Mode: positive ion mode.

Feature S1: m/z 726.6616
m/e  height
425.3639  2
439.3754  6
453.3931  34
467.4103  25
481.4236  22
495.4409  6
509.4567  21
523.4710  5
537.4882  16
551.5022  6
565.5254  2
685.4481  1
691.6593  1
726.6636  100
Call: Level 3: TG 41:0 | C44H84O6 | [M+NH4]+. Retention 9.6 min.
Fragment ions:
  726.6636 = C44H88NO6+ precursor
  551.5022 = C35H67O4+
  537.4882 = C34H65O4+
  523.4710 = C33H63O4+
  509.4567 = C32H61O4+
  495.4409 = C31H59O4+
  481.4236 = C30H57O4+
  467.4103 = C29H55O4+
  453.3931 = C28H53O4+
  425.3639 = C26H49O4+

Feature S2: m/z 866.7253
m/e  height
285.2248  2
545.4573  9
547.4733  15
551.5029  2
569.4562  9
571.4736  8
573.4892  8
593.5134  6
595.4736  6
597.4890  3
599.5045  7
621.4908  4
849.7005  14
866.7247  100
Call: [M+NH4]+ of TG 52:7, C55H92O6 (rule-based lipid annotation). Sum composition; the individual chains are not resolved. Retention 9.6 min.
Fragment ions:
  866.7247 = C55H96NO6+ precursor
  849.7005 = C55H93O6+ (loss of NH3)
  621.4908 = C41H65O4+
  599.5045 = C39H67O4+
  597.4890 = C39H65O4+
  595.4736 = C39H63O4+
  593.5134 = C37H69O5+
  573.4892 = C37H65O4+
  571.4736 = C37H63O4+
  569.4562 = C37H61O4+
  551.5029 = C35H67O4+
  547.4733 = C35H63O4+
  545.4573 = C35H61O4+

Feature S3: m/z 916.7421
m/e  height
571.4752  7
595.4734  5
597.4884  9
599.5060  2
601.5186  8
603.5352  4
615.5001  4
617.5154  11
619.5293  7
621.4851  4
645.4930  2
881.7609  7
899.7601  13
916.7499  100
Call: Precursor ion composition C59H98NO6+; no structure assigned. Retention 9.7 min.
Fragment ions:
  916.7499 = C59H98NO6+ precursor
  645.4930 = C39H67NO6+•
  621.4851 = C41H65O4+
  619.5293 = C39H71O5+
  617.5154 = C39H69O5+
  615.5001 = C39H67O5+
  603.5352 = C39H71O4+
  601.5186 = C39H69O4+
  597.4884 = C39H65O4+
  595.4734 = C39H63O4+

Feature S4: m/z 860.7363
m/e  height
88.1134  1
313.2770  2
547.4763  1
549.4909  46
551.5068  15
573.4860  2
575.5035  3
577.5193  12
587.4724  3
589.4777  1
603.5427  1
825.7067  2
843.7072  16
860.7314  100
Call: Ion formula C53H98NO7+; adduct and structure open. (p = 0.99). Retention 9.7 min.
Fragment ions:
  860.7314 = C53H98NO7+ precursor
  843.7072 = C53H95O7+ (loss of NH3)
  577.5193 = C37H69O4+
  575.5035 = C37H67O4+
  573.4860 = C37H65O4+
  551.5068 = C38H65NO+•
  549.4909 = C35H65O4+

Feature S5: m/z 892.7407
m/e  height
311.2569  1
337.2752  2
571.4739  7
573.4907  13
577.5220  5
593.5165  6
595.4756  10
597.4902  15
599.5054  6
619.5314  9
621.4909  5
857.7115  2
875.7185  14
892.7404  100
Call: Ion formula C57H98NO6+; adduct and structure open. Likely class: Glycerolipids. (p = 1.00). Retention 9.7 min.
Fragment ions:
  892.7404 = C57H98NO6+ precursor
  621.4909 = C41H65O4+
  619.5314 = C39H71O5+
  599.5054 = C39H67O4+
  597.4902 = C39H65O4+
  571.4739 = C37H63O4+
  337.2752 = C21H37O3+
  311.2569 = C19H35O3+

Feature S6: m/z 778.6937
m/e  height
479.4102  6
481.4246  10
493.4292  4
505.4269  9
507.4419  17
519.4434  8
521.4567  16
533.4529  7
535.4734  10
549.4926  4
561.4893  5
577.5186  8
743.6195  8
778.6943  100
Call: [M+NH4]+ of TG 45:2, C48H88O6 (rule-based lipid annotation). Retention 9.7 min.
Fragment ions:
  778.6943 = C48H92NO6+ precursor
  577.5186 = C37H69O4+
  561.4893 = C36H65O4+
  535.4734 = C34H63O4+
  521.4567 = C33H61O4+
  519.4434 = C33H59O4+
  507.4419 = C32H59O4+
  505.4269 = C32H57O4+
  481.4246 = C30H57O4+
  479.4102 = C30H55O4+

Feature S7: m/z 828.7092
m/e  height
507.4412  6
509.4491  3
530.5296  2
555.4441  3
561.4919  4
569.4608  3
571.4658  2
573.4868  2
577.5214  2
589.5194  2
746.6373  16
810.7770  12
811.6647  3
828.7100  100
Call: Formula only (level 4): ion C52H94NO6+; adduct uncertain. Retention 9.7 min.
Fragment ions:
  828.7100 = C52H94NO6+ precursor
  589.5194 = C38H69O4+
  573.4868 = C37H65O4+
  530.5296 = C36H68NO+
  507.4412 = C32H59O4+

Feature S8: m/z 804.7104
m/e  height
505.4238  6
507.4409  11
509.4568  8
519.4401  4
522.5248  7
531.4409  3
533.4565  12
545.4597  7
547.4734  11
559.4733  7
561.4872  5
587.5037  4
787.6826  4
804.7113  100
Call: Ion formula C50H94NO6+; adduct and structure open. Likely class: Glycerolipids. (p = 0.97). Retention 9.8 min.
Fragment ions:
  804.7113 = C50H94NO6+ precursor
  787.6826 = C50H91O6+ (loss of NH3)
  587.5037 = C38H67O4+
  561.4872 = C36H65O4+
  559.4733 = C36H63O4+
  547.4734 = C35H63O4+
  533.4565 = C34H61O4+
  531.4409 = C34H59O4+
  522.5248 = C34H68NO2+
  519.4401 = C33H59O4+
  509.4568 = C32H61O4+
  507.4409 = C32H59O4+
  505.4238 = C32H57O4+

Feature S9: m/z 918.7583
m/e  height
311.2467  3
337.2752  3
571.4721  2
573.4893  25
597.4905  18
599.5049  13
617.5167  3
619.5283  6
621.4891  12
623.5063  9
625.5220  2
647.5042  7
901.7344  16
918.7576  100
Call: Ion formula C59H100NO6+; adduct and structure open. Likely class: Glycerolipids. (p = 1.00). Retention 9.8 min.
Fragment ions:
  918.7576 = C59H100NO6+ precursor
  647.5042 = C43H67O4+
  623.5063 = C41H67O4+
  621.4891 = C41H65O4+
  619.5283 = C39H71O5+
  599.5049 = C39H67O4+
  573.4893 = C37H65O4+
  571.4721 = C37H63O4+
  337.2752 = C21H37O3+

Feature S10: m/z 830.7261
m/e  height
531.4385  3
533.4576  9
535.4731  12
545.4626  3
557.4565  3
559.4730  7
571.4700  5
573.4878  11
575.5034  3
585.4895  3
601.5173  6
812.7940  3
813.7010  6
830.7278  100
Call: Ion formula C52H96NO6+; adduct and structure open. Likely class: Glycerolipids. (p = 0.99). Retention 9.8 min.
Fragment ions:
  830.7278 = C52H96NO6+ precursor
  813.7010 = C52H93O6+ (loss of NH3)
  601.5173 = C39H69O4+
  585.4895 = C38H65O4+
  575.5034 = C37H67O4+
  573.4878 = C37H65O4+
  571.4700 = C37H63O4+
  559.4730 = C36H63O4+
  557.4565 = C36H61O4+
  535.4731 = C34H63O4+
  533.4576 = C34H61O4+
  531.4385 = C34H59O4+

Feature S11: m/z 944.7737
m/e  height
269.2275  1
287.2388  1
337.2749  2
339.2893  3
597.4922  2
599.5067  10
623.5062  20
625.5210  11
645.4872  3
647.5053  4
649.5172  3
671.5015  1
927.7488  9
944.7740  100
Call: Ion formula C61H102NO6+; adduct and structure open. Likely class: Glycerolipids. (p = 1.00). Retention 10.0 min.
Fragment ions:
  944.7740 = C61H102NO6+ precursor
  927.7488 = C61H99O6+ (loss of NH3)
  671.5015 = C45H67O4+
  649.5172 = C43H69O4+
  647.5053 = C43H67O4+
  645.4872 = C43H65O4+
  625.5210 = C41H69O4+
  339.2893 = C21H39O3+
  337.2749 = C21H37O3+
  269.2275 = C20H29+

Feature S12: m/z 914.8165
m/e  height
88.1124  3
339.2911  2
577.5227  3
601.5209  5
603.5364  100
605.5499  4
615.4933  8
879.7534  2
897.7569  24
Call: Ion C58H108NO6+, likely [M+NH4]+ of C58H104O6; structure open. Likely class: Glycerolipids. (p = 0.99). Retention 10.0 min.
Fragment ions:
  605.5499 = C39H73O4+
  603.5364 = C39H71O4+
  601.5209 = C39H69O4+

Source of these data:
Run type: pooled QC
Method: reversed-phase LC-MS positive mode QTOF
Project: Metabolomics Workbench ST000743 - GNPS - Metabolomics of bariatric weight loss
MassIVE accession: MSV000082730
